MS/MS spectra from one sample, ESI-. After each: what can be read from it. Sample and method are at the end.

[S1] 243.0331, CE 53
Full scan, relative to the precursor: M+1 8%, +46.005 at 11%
62.0433,0.04
79.9577,0.53
80.9655,0.34 [HO3S-]
122.0386,0.11 [C7H6O2-•]
142.0667,0.06
148.0539,0.11 [C9H8O2-•]
162.0699,0.54 [C10H10O2-•]
163.0777,1.00 [C10H11O2-]
243.0334,0.54 [precursor]
ID: Composition C10H11O5S-; not identified further. RT 2.0 min.

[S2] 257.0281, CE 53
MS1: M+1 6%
55.0188,0.79 [C3H3O-]
73.0297,1.00 [C3H5O2-]
117.0203,0.93 [C4H5O4-]
139.0023,0.79 [C4H4NaO4-]
ID: Composition C8H10NaO8-; not identified further. This ion alone may not settle the call. RT 2.1 min.

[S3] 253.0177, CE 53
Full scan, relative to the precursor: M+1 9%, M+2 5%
62.9985,0.14
76.8903,0.14
79.9578,0.95
80.9657,0.62 [HO3S-]
158.0389,0.18
159.0466,0.21 [C10H7O2-]
172.0542,0.69 [C11H8O2-•]
173.0614,1.00 [C11H9O2-]
195.8659,0.15
253.0185,0.94 [precursor]
ID: C11H9O5S-; most likely C11H10O5S as [M-H]-. No structure assigned. Class: Naphthalenes. RT 2.5 min.
Candidates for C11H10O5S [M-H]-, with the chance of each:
  0.15 Cc1cc(OS(=O)(=O)O)c2ccccc2c1O (in silico)
  0.06 1,4-dihydroxy-3-methylnaphthalene-2-sulfonic acid, Cc1c(S(=O)(=O)O)c(O)c2ccccc2c1O
  0.04 menadione sulfonic acid, CC1(S(=O)(=O)O)CC(=O)c2ccccc2C1=O
  0.03 (4-hydroxy-2-methylnaphthalen-1-yl) hydrogen sulfate, Cc1cc(O)c2ccccc2c1OS(=O)(=O)O (in silico)
  0.72 none of these

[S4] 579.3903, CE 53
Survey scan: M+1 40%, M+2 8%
59.0137,0.34 [C2H3O2-]
71.0140,0.27 [C3H3O2-]
72.9931,0.09 [C2HO3-]
75.0090,0.13 [C2H3O3-]
85.0302,0.21 [C4H5O2-]
87.0094,0.11 [C3H3O3-]
99.0098,0.12 [C4H3O3-]
361.3474,0.13
403.3584,0.80 [C27H47O2-]
579.3906,1.00 [precursor]
ID: C33H55O8-; most likely C33H56O8 as [M-H]-. No structure assigned. RT 2.6 min.
Candidates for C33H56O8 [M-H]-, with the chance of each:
  0.19 CCCCCCCCCCCCCCCCCCCCCc1cc(O)cc(OC2OC(C(=O)O)C(O)C(O)C2O)c1 (in silico)
  0.81 none of these

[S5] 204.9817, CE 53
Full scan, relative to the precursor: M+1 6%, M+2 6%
67.9490,0.07
68.8963,0.07
68.9982,0.11 [C3HO2-]
79.9578,0.33
80.9657,0.15 [HO3S-]
91.9764,0.11
97.0304,0.25 [C5H5O2-]
125.0257,1.00 [C6H5O3-]
204.9815,0.39 [precursor]
ID: Tentative composition C6H5O6S-. RT 2.6 min.
Candidates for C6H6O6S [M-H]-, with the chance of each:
  0.30 3-Hydroxy-2-methyl-4-pyrone sulfate, Cc1occc(=O)c1OS(=O)(=O)O
  0.70 none of these

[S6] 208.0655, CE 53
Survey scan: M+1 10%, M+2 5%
79.9578,1.00
80.9656,0.09 [HO3S-]
91.9722,0.03
93.9637,0.02
106.9823,0.12
124.0081,0.04
208.0656,0.48 [precursor]
ID: C7H14NO4S-; most likely C7H15NO4S as [M-H]-. No structure assigned. RT 2.9 min.

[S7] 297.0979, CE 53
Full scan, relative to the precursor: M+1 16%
59.0137,0.42 [C2H3O2-]
71.0139,0.26 [C3H3O2-]
75.0091,0.17 [C2H3O3-]
85.0300,0.24 [C4H5O2-]
87.0094,0.17 [C3H3O3-]
91.9748,0.22
106.0434,0.53 [C7H6O-•]
113.0260,0.26
121.0671,1.00 [C8H9O-]
297.0984,0.46 [precursor]
ID: C14H17O7-; most likely C14H18O7 as [M-H]-. No structure assigned. RT 3.2 min.
Candidates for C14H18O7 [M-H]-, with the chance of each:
  0.17 4-ethylphenol glucuronide, CCc1ccc(OC2OC(C(=O)O)C(O)C(O)C2O)cc1
  0.05 6-(3-ethylphenoxy)-3,4,5-trihydroxyoxane-2-carboxylic acid, CCc1cccc(OC2OC(C(=O)O)C(O)C(O)C2O)c1
  0.03 CCc1ccccc1OC1OC(C(=O)O)C(O)C(O)C1O (in silico)
  0.75 none of these

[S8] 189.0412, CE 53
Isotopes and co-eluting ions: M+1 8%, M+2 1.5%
58.0059,0.07
68.9983,0.19 [C3HO2-]
71.0140,0.09 [C3H3O2-]
73.0297,0.04 [C3H5O2-]
86.0016,0.10
96.9943,0.05 [C4HO3-]
99.0099,0.55 [C4H3O3-]
129.0208,1.00 [C5H5O4-]
174.0179,0.24 [C6H6O6-•]
189.0413,0.40 [precursor]
ID: Composition C7H9O6-; not identified further. RT 3.5 min.

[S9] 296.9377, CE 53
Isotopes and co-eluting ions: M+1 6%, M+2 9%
91.9759,0.15
93.0354,1.00 [C6H5O-]
107.0336,0.08
115.8890,0.10
137.0256,0.37 [C7H5O3-]
216.9818,0.28 [C7H5O6S-]
ID: C7H5O9S2-; most likely C7H6O9S2 as [M-H]-. No structure assigned. RT 3.6 min.
Candidates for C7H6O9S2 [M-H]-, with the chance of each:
  0.09 O=C(O)c1ccc(OS(=O)(=O)O)c(S(=O)(=O)O)c1 (in silico)
  0.04 sulfo 2-sulfooxybenzoate, O=C(OS(=O)(=O)O)c1ccccc1OS(=O)(=O)O
  0.03 O=C(OS(=O)(=O)O)c1ccc(OS(=O)(=O)O)cc1 (in silico)
  0.84 none of these

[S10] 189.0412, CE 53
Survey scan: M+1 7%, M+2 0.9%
58.0060,0.05
68.9984,0.16 [C3HO2-]
71.0139,0.12 [C3H3O2-]
72.9934,0.05 [C2HO3-]
73.0298,0.04
86.0015,0.10
99.0097,0.47 [C4H3O3-]
129.0207,1.00 [C5H5O4-]
174.0178,0.25 [C6H6O6-•]
189.0414,0.42 [precursor]
ID: Composition C7H9O6-; not identified further. RT 3.9 min.

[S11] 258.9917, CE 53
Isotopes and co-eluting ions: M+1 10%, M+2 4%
134.0388,0.27 [C8H6O2-•]
135.0464,1.00 [C8H7O2-]
179.0363,0.38 [C9H7O4-]
232.0842,0.08
258.9921,0.17 [precursor]
ID: C9H7O7S-; most likely C9H8O7S as [M-H]-. No structure assigned. RT 4.0 min.
Candidates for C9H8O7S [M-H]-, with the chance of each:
  0.12 caffeic acid 3-sulfate, O=C(O)C=Cc1ccc(O)c(OS(=O)(=O)O)c1
  0.11 Caffeic acid 4-O-sulfate, O=C(O)C=Cc1ccc(OS(=O)(=O)O)c(O)c1
  0.77 none of these

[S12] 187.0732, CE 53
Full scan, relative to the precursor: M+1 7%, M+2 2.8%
55.9197,0.11
55.9617,0.12
58.0297,1.00 [C2H4NO-]
115.0223,0.26
125.0735,0.41
127.0527,0.37 [C5H7N2O2-]
145.0635,0.39
187.0734,0.33 [precursor]
ID: Composition C7H11N2O4-; not identified further. Class: Carboxylic acids and derivatives. RT 5.0 min.

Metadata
Sample origin: Rattus norvegicus
Acquired on: Thermo Q Exactive Orbitrap
Dose: 15 mg/kg/day
Treatment: fluoxetine
Time: 3 weeks treatment
Material: serum
Health: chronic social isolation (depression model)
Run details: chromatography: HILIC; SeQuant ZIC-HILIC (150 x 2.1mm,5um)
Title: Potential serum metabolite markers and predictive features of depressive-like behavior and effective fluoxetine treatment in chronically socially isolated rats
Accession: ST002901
